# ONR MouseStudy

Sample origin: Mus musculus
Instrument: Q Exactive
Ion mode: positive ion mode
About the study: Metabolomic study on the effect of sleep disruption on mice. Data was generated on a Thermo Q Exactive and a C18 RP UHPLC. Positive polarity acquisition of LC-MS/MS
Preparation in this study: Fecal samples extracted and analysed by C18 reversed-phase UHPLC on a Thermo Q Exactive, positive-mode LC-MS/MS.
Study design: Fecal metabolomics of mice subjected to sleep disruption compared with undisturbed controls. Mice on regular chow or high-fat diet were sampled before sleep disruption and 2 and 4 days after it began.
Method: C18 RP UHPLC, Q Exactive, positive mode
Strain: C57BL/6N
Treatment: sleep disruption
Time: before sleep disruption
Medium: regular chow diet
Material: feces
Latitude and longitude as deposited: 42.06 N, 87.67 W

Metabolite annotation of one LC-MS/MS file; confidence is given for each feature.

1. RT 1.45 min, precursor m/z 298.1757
strong [> 10 %]: 84.0810 [C5H10N+] 95.0604 [C5H7N2+] 110.0713 [C5H8N3+] 252.1704 [C13H22N3O2+ loss of CH2O2] 253.1746 298.1756 [precursor] | weak [≤ 10 %]: 70.0654 [C4H8N+] 72.0810 [C4H10N+] 83.0604 [C4H7N2+] 86.0967 [C5H12N+] 112.0870 [C5H10N3+] 120.0805 [C8H10N+] 126.0549 130.0861 156.0767 [C6H10N3O2+] 237.1596 [C13H21N2O2+ loss of CH3NO2] 254.1862 [C13H24N3O2+ loss of CO2]
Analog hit: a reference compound | CCCCCCCCC(=O)NC(Cc1c[nH]cn1)C(=O)O | [M+H]+ | delta +1.9793 | +O -CH2. Likely C14H23N3O4, observed as [M+H]+. The formula is firmer than the structure.

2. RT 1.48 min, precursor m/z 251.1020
strong [> 10 %]: 84.0809 [C5H10N+] 86.0965 104.1070 190.1219 207.0764 [C10H11N2O3+ loss of C2H4O] 233.0921 [C12H13N2O3+ loss of H2O] 234.0953 251.1026 [precursor] | weak [≤ 10 %]: 70.0657 [C4H8N+] 72.0812 [C4H10N+] 84.0446 [C4H6NO+] 130.0866 [C6H12NO2+] 132.1022 147.0555 [C8H7N2O+] 147.1131 153.0915 [C9H13O2+ loss of C3H2N2O2] 163.0874 [C9H11N2O+ loss of C3H4O3] 171.1015 175.0876 [C10H11N2O+ loss of C2H4O3] 175.1193 203.0825 [C11H11N2O2+ loss of CH4O2] 205.0981 [C11H13N2O2+ loss of CH2O2] 206.0194 206.0807 [C11H12NO3+ loss of CH3NO] 208.0352 208.0806 209.0651 221.0934 [C11H13N2O3+ loss of CH2O]
Likely formula C12H14N2O4 ([M+H]+, ion C12H15N2O4+). Estimated probability 0.73.

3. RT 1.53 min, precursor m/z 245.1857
strong [> 10 %]: 85.0285 86.0965 [C5H12N+] | weak [≤ 10 %]: 60.0813 69.0702 84.0809 [C5H10N+] 87.0997 132.1021 [C6H14NO2+] 187.0964 238.0384 245.1861 [precursor]
C12H24N2O3, [M+H]+: Leucylleucine or an isomer (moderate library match). CC(C)CC(N)C(=O)NC(CC(C)C)C(=O)O Could also be H-Leu-Ile-OH (CCC(C)C(NC(=O)C(N)CC(C)C)C(=O)O). (Carboxylic acids and derivatives)

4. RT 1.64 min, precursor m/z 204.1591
strong [> 10 %]: 144.1384 [C8H18NO+ loss of C2H4O2] 145.1419 204.1596 [precursor] | weak [≤ 10 %]: 62.0605 139.0754
Likely formula C10H21NO3 ([M+H]+, ion C10H22NO3+). Likely class: Carboxylic acids and derivatives. Estimated probability 0.98.
Structure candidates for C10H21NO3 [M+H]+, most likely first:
CCCCCC(CC(=O)O)NCCO (in silico) 0.16
3-(6-hydroxyhexylamino)butanoic acid, CC(CC(=O)O)NCCCCCCO 0.03
none of these 0.81

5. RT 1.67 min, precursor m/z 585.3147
strong [> 10 %]: 70.0655 [C4H8N+] 84.0809 [C5H10N+] 86.0965 [C5H12N+] 98.0602 [C5H8NO+] 116.0707 [C5H10NO2+] 126.0550 [C6H8NO2+] 164.1073 [C10H14NO+] 194.1177 [C11H16NO2+] 212.1276 [C11H18NO3+] 213.1233 [C10H17N2O3+] 230.1392 [C11H20NO4+] 248.1515 [C14H20N2O2+•] 261.1606 [C15H21N2O2+] 291.1695 [C16H23N2O3+] 292.1736 309.1811 [C16H25N2O4+] 310.1771 [C15H24N3O4+] 355.1860 [C17H27N2O6+] 501.2688 531.2806 [C27H39N4O7+ loss of 3 H2O] 549.2903 [C27H41N4O8+ loss of 2 H2O] 550.2914 | weak [≤ 10 %]: 136.0759 [C8H10NO+] 195.1132 [C10H15N2O2+] 289.1550 [C16H21N2O3+] 311.1808 319.1643 [C17H23N2O4+] 337.1750 [C17H25N2O5+]
Likely formula C27H44N4O10 ([M+H]+, ion C27H45N4O10+). Likely class: Carboxylic acids and derivatives. Estimated probability 0.92.
Structure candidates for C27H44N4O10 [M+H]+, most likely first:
CC(C)CC(NCC(=O)C(O)C(O)C(O)CO)C(=O)N1CCCC1C(=O)N1CCCC1C(=O)N1CCCC1C(=O)O (in silico) 0.12
CCC(C)C(NCC(=O)C(O)C(O)C(O)CO)C(=O)N1CCCC1C(=O)N1CCCC1C(=O)N1CCCC1C(=O)O (in silico) 0.05
none of these 0.83

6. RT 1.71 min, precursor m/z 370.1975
strong [> 10 %]: 110.0714 [C5H8N3+] 324.1917 [C16H26N3O4+ loss of CH2O2] 370.1975 [precursor] | weak [≤ 10 %]: 70.0655 72.0810 83.0605 [C4H7N2+] 84.0809 86.0966 95.0604 [C5H7N2+] 111.0747 112.0870 [C5H10N3+] 113.0708 116.0710 120.0808 122.0713 133.1013 136.0759 137.0600 156.0770 [C6H10N3O2+] 164.0707 179.0703 182.0810 215.1392 297.1800 306.1803 309.1808 325.1968 326.2080 [C16H28N3O4+ loss of CO2]
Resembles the [M+H]+ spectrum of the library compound (O=C(O)C(Cc1cnc[nH]1)NC1CCCC1, m/z 224.1394); the precursor differs by +C6H10O4. That gives C17H27N3O6 ([M+H]+). The scaffold is a hypothesis.

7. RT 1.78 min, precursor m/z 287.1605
strong [> 10 %]: 70.0655 [C4H8N+] 72.0812 [C4H10N+] 76.0397 [C2H6NO2+] 84.0447 [C4H6NO+] 84.0810 [C5H10N+] 86.0966 [C5H12N+] 88.0394 [C3H6NO2+] 102.0552 [C4H8NO2+] 112.1119 [C7H14N+] 116.0706 [C5H10NO2+] 128.1068 [C7H14NO+] 129.1023 [C6H13N2O+] 130.0864 [C6H12NO2+] 132.1018 [C6H14NO2+] 157.0977 [C7H13N2O2+] 158.1178 [C8H16NO2+] 166.1226 [C10H16NO+] 171.1132 [C8H15N2O2+] 180.1378 [C11H18NO+] 184.1333 [C10H18NO2+] 187.0715 [C7H11N2O4+] 199.0717 [C8H11N2O4+ loss of C5H12O] 206.1178 [C12H16NO2+ loss of CH7NO3] 224.1286 [C12H18NO3+ loss of CH5NO2] 229.0977 242.1755 269.1493 [C13H21N2O4+ loss of H2O] 287.1614 [precursor]
Likely formula C13H22N2O5 ([M+H]+, ion C13H23N2O5+). Likely class: Carboxylic acids and derivatives. Estimated probability 0.93.

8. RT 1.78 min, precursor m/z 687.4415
strong [> 10 %]: 70.0656 [C4H8N+] 72.0811 [C4H10N+] 86.0965 [C5H12N+] 129.1022 [C6H13N2O+] 147.1129 [C6H15N2O2+] 173.1286 [C8H17N2O2+] 213.1232 [C10H17N2O3+] 242.1493 [C11H20N3O3+] 687.4367 [precursor] | weak [≤ 10 %]: 50.9652 67.0895 84.0811 [C5H10N+] 101.0718 [C4H9N2O+] 116.0708 [C5H10NO2+] 123.9285 130.0866 [C6H12NO2+] 177.0549 [C10H9O3+] 201.1233 [C9H17N2O3+] 214.1266 217.0840 [C9H9N6O+] 230.1147 246.1805 [C11H24N3O3+] 255.8107 311.1728
The ion is C31H59N8O9+. Likely class: Carboxylic acids and derivatives. Estimated probability 0.92.

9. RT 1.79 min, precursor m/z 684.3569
strong [> 10 %]: 70.0655 [C4H8N+] 74.0603 [C3H8NO+] 116.0707 [C5H10NO2+] 213.1235 [C10H17N2O3+] 230.1134 337.1504 373.1717 | weak [≤ 10 %]: 84.0445 101.0711 [C4H9N2O+] 119.0816 144.0656 [C6H10NO3+] 209.0921 [C10H13N2O3+] 212.1032 [C9H14N3O3+] 214.1273 226.1195 [C10H16N3O3+] 227.1032 244.1288 [C10H18N3O4+] 355.1618 472.2399 [C20H34N5O8+]
Likely formula C30H49N7O11 ([M+H]+, ion C30H50N7O11+). Estimated probability 0.90.
Structure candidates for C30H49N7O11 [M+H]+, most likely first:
CC(=O)NC(C(=O)NC(C(=O)NC(CCC(N)=O)C(=O)NC(C(=O)N1CCCC1C(=O)N1CCCC1C(=O)O)C(C)C)C(C)O)C(C)O (in silico) 0.20
none of these 0.80

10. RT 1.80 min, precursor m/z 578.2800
strong [> 10 %]: 138.0527 [C5H9NNaO2+] 338.1684 481.2254 [C20H34N4NaO8+ loss of C5H7NO] 578.2799 [precursor] | weak [≤ 10 %]: 70.0655 [C4H8N+] 72.0810 [C4H10N+] 84.0809 [C5H10N+] 86.0965 [C5H12N+] 223.0688 235.1064 237.1212 [C10H18N2NaO3+] 239.1001 241.0786 250.1162 267.0946 278.1108 285.1044 294.1425 334.1748 340.1495 366.1647 384.1757 437.2006 438.2019 463.2165 482.2296 534.2515 [C23H37N5NaO8+ loss of C2H4O] 560.2679 [C25H39N5NaO8+ loss of H2O]
Likely formula C25H41N5O9 ([M+Na]+, ion C25H41N5NaO9+). Estimated probability 0.94.

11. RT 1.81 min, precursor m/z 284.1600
strong [> 10 %]: 70.0656 [C4H8N+] 72.0812 [C4H10N+] 82.0653 [C5H8N+] 84.0810 [C5H10N+] 86.0965 [C5H12N+] 89.0598 [C4H9O2+] 110.0714 [C5H8N3+] 111.0554 [C5H7N2O+] 112.0505 [C4H6N3O+] 112.0870 [C5H10N3+] 116.0706 [C5H10NO2+] 130.0862 [C6H12NO2+] 136.0506 [C6H6N3O+] 150.0662 [C7H8N3O+] 154.0613 [C6H8N3O2+] 157.0614 [C6H9N2O3+] 248.1395 [C13H18N3O2+ loss of 2 H2O] 284.1606 [precursor] | weak [≤ 10 %]: 57.0706 [C4H9+] 95.0856 [C7H11+] 107.0491 [C7H7O+] 120.0810 [C8H10N+] 121.1010 134.0967 [C9H12N+] 156.0779 197.1285 [C10H17N2O2+ loss of C3H5NO2] 203.1061 239.1409
The ion is C13H22N3O4+. Estimated probability 0.91.

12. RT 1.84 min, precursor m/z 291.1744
strong [> 10 %]: 70.0655 [C4H8N+] 84.0810 [C5H10N+] 86.0965 [C5H12N+] 112.0870 132.0842 [C6H14NS+] 274.2012 291.1731 [precursor] | weak [≤ 10 %]: 62.0605 69.0702 71.0688 72.0811 [C4H10N+] 81.0701 84.0445 95.0857 110.0714 113.0901 116.0707 118.0861 [C5H12NO2+] 133.0879 162.0549 195.1381 225.0989 230.1396 256.1915 285.0673
Likely formula C13H26N2O3S ([M+H]+, ion C13H27N2O3S+). Estimated probability 0.95.

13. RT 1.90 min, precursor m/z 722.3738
strong [> 10 %]: 70.0655 [C4H8N+] 74.0604 [C3H8NO+] 86.0965 [C5H12N+] 141.1021 [C7H13N2O+] 169.0974 [C8H13N2O2+] 183.1490 [C10H19N2O+] 211.1445 [C11H19N2O2+] 226.1184 [C10H16N3O3+] 309.1564 | weak [≤ 10 %]: 84.0446 [C4H6NO+] 98.0601 110.0713 116.0705 126.0548 [C6H8NO2+] 136.0760 152.9369 159.0769 185.0938 197.9444 203.1035 389.8842 404.6853 474.7953 484.3722 521.4950 722.3702 [precursor]
Likely formula C33H51N7O11 ([M+H]+, ion C33H52N7O11+). Likely class: Polypeptides. Estimated probability 0.92.
Structure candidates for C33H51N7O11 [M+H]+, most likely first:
CC(C)CC(N)C(=O)N1CCCC1C(=O)NC(C)C(=O)NCC(=O)NC(C(=O)NC(C(=O)NC(Cc1ccc(O)cc1)C(=O)O)C(C)O)C(C)O (in silico) 0.16
none of these 0.84

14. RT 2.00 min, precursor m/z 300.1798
strong [> 10 %]: 70.0655 84.0809 86.0965 130.0863 135.0804 [C9H11O+] 161.0962 [C11H13O+] 165.0912 [C10H13O2+] 175.0753 175.1115 [C12H15O+] 187.1117 [C13H15O+] 196.1695 [C12H22NO+] 201.1275 [C14H17O+ loss of CH9NO4] 203.1066 [C13H15O2+ loss of C2H11NO3] 217.1225 [C14H17O2+ loss of CH9NO3] 229.1223 [C15H17O2+ loss of H9NO3] 241.1912 247.1328 [C15H19O3+ loss of 2 H2O + NH3] 259.2013 265.1431 [C15H21O4+ loss of H2O + NH3] 266.1466 | weak [≤ 10 %]: 95.0492 [C6H7O+] 119.0856 [C9H11+] 159.0804 [C11H11O+] 159.1170 [C12H15+] 173.1315 [C13H17+] 199.1116 [C14H15O+] 211.1117 [C15H15O+ loss of H11NO4] 248.1362
The ion is C15H26NO5+. Estimated probability 0.99.

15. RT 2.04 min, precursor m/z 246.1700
strong [> 10 %]: 67.0547 [C5H7+] 91.0543 [C7H7+] 124.0870 131.0856 [C10H11+] 133.1012 [C10H13+] 134.1044 147.1170 [C11H15+ loss of CH9NO4] 151.1119 [C10H15O+ loss of C2H9NO3] 155.0709 175.1119 [C12H15O+ loss of H9NO3] 191.1068 193.1223 [C12H17O2+ loss of 2 H2O + NH3] 211.1329 [C12H19O3+ loss of H2O + NH3] | weak [≤ 10 %]: 69.0702 [C5H9+] 70.0654 81.0700 [C6H9+] 84.0808 86.0964 93.0699 [C7H9+] 105.0698 [C8H9+] 109.0645 [C7H9O+] 119.0859 [C9H11+] 121.1010 145.1017 [C11H13+] 163.1123 [C11H15O+ loss of CH9NO3] 173.0965 186.1486 [C10H20NO2+ loss of C2H4O2] 227.1291
Likely formula C12H20O4 ([M+NH4]+, ion C12H24NO4+). Estimated probability 0.97.
Structure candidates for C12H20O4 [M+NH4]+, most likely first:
11-hydroxy-9,10-dihydrojasmonic acid, CC(O)CCCC1C(=O)CCC1CC(=O)O 0.18
12-hydroxy-9,10-dihydrojasmonic acid, O=C(O)CC1CCC(=O)C1CCCCCO 0.03
none of these 0.79

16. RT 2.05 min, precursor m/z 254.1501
strong [> 10 %]: 112.0504 [C4H6N3O+] 136.0506 [C6H6N3O+] 154.0613 [C6H8N3O2+] 236.1397 [C12H18N3O2+ loss of H2O] 254.1503 [precursor] | weak [≤ 10 %]: 55.0549 [C4H7+] 57.0705 [C4H9+] 67.0546 [C5H7+] 69.0704 [C5H9+] 70.0655 [C4H8N+] 72.0812 [C4H10N+] 81.0700 [C6H9+] 84.0810 [C5H10N+] 86.0966 [C5H12N+] 93.0701 [C7H9+] 95.0856 [C7H11+] 105.0699 [C8H9+] 107.0855 [C8H11+] 110.0716 [C5H8N3+] 121.0654 [C8H9O+] 125.0962 [C8H13O+] 139.0502 [C6H7N2O2+] 148.0507 163.0754 [C10H11O2+ loss of C2H9N3O] 208.1447 [C11H18N3O+ loss of CH2O2] 213.9230 218.1282 [C12H16N3O+ loss of 2 H2O] 219.1386
Best ion formula, uncertain: C12H20N3O3+. Estimated probability 0.70.

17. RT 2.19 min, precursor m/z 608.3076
strong [> 10 %]: 70.0655 [C4H8N+] 72.0812 [C4H10N+] 84.0810 [C5H10N+] 86.0966 [C5H12N+] 87.0555 [C3H7N2O+] 116.0707 [C5H10NO2+] 120.0808 [C8H10N+] 130.0651 [C9H8N+] 157.1339 [C8H17N2O+] 175.0870 [C10H11N2O+] 177.0547 [C10H9O3+] 185.1287 [C9H17N2O2+] 216.0984 217.0976 [C12H13N2O2+] 234.1238 [C12H16N3O2+] 235.1264 262.1186 [C13H16N3O3+] 316.1656 [C17H22N3O3+] 357.1911 375.2038 376.2053 | weak [≤ 10 %]: 110.0713 [C5H8N3+] 163.0717 245.0917 [C13H13N2O3+] 263.1215 309.1251 [C18H17N2O3+] 446.2408 447.2560
Likely formula C27H41N7O9 ([M+H]+, ion C27H42N7O9+). Estimated probability 0.97.

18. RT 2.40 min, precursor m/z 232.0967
strong [> 10 %]: 117.0369 133.1012 [C10H13+ loss of C3HNO3] 151.1119 186.0914 [C12H12NO+ loss of CH2O2] 187.0952 215.1278 | weak [≤ 10 %]: 67.0547 81.0701 84.0811 [C5H10N+] 91.0542 [C7H7+] 93.0699 95.0856 103.0544 [C8H7+] 105.0700 107.0492 [C7H7O+] 107.0857 [C8H11+] 109.1012 120.0808 131.0491 [C9H7O+] 135.1168 143.0858 161.0964 [C11H13O+ loss of C2HNO2] 161.1324 179.1066 184.0767 [C12H10NO+ loss of CH4O2] 184.0968 204.1020 219.0294
The ion is C13H14NO3+. Estimated probability 0.97.
Structure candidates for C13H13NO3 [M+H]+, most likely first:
2-(furan-2-ylamino)-3-phenylpropanoic acid, O=C(O)C(Cc1ccccc1)Nc1ccco1 0.06
O=C(O)C(Cc1ccccc1)N1CC=CC1=O (in silico) 0.05
none of these 0.89

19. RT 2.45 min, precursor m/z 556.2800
strong [> 10 %]: 70.0655 [C4H8N+] 72.0810 [C4H10N+] 86.0966 [C5H12N+] 87.0554 [C3H7N2O+] 118.0864 [C5H12NO2+] 120.0807 [C8H10N+] 136.0758 [C8H10NO+] 166.0863 [C9H12NO2+] 200.0706 [C12H10NO2+] 221.0934 [C11H13N2O3+] 246.0759 249.1596 [C14H21N2O2+] 263.1022 [C13H15N2O4+] 277.1547 [C15H21N2O3+] 280.1289 [C13H18N3O4+] | weak [≤ 10 %]: 84.0807 [C5H10N+] 104.0528 110.0713 [C5H8N3+] 116.0706 [C5H10NO2+] 140.0683 175.0866 [C10H11N2O+] 234.1238 250.1628 264.1053 278.1128 [C13H16N3O4+] 281.1309 369.1852 392.1808
Likely formula C28H37N5O7 ([M+H]+, ion C28H38N5O7+). Likely class: Polypeptides. Estimated probability 0.98.
Structure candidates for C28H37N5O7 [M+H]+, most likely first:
CCC(C)C(N)C(=O)NC(Cc1ccc(O)cc1)C(=O)NC(CC(N)=O)C(=O)NC(Cc1ccccc1)C(=O)O (in silico) 0.12
none of these 0.88

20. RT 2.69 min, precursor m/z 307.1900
strong [> 10 %]: 57.0340 [C3H5O+] 79.0545 [C6H7+] 81.0701 [C6H9+] 84.0809 93.0700 [C7H9+] 95.0855 [C7H11+] 97.1012 [C7H13+] 105.0697 [C8H9+] 107.0855 [C8H11+] 109.0649 [C7H9O+] 119.0856 [C9H11+] 121.0649 [C8H9O+] 121.1011 125.0960 [C8H13O+] 131.0854 [C10H11+] 133.1015 [C10H13+] 135.0802 [C9H11O+] 147.1168 [C11H15+] 159.0804 [C11H11O+] 193.1216 [C12H17O2+] 199.1117 211.1327 [C12H19O3+ loss of C6H8O] 217.1224 [C14H17O2+ loss of C4H10O2] 235.1329 [C14H19O3+ loss of C4H8O] 253.1421 [C14H21O4+ loss of C4H6] 288.0325 289.1799 [C18H25O3+ loss of H2O] 307.1923 [precursor]
Level 4: C18H27O4+.

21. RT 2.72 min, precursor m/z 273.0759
strong [> 10 %]: 107.0492 [C7H7O+] 111.0441 [C6H7O2+] 123.0441 [C7H7O2+] 135.0441 [C8H7O2+] 137.0234 [C7H5O3+] 137.0597 [C8H9O2+] 139.0390 [C7H7O3+] 163.0391 [C9H7O3+] 179.0342 [C9H7O4+ loss of C6H6O] 273.0757 [precursor] | weak [≤ 10 %]: 67.0547 81.0701 84.0810 85.0287 93.0337 [C6H5O+] 93.0701 [C7H9+] 95.0494 [C6H7O+] 95.0857 121.1012 131.0858 138.0269 140.0423 149.0965 153.0189 [C7H5O4+] 164.0425 233.0771 245.0792 251.0867
Level 3: related to the [M+H]+ ion of Dihydrodaidzein, O=C1c2ccc(O)cc2OCC1c1ccc(O)cc1, with +O (+15.9949 Da). Ion C15H13O5+, neutral C15H12O5. The formula is firmer than the structure.

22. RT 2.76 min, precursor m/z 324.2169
strong [> 10 %]: 81.0700 [C6H9+] 83.0493 [C5H7O+] 86.0965 [C5H12N+] 91.0543 [C7H7+] 93.0699 [C7H9+] 105.0699 [C8H9+] 109.0648 [C7H9O+] 119.0856 [C9H11+] 131.0856 [C10H11+] 132.1019 [C6H14NO2+] 133.1011 [C10H13+] 134.1046 147.1168 [C11H15+] 149.0961 [C10H13O+] 151.0756 [C9H11O2+] 151.1117 [C10H15O+] 175.1118 [C12H15O+] 193.1223 [C12H17O2+] 260.2009 [C17H26NO+ loss of CH2O2 + H2O] 278.2106 [C17H28NO2+ loss of CH2O2] 324.2173 [precursor] | weak [≤ 10 %]: 69.0702 [C5H9+] 79.0545 [C6H7+] 107.0855 [C8H11+] 121.1012 157.1013 [C12H13+] 289.1792 [C18H25O3+ loss of H2O + NH3] 306.2059 [C18H28NO3+ loss of H2O]
The ion is C18H30NO4+. Likely class: Carboxylic acids and derivatives. Estimated probability 1.00.
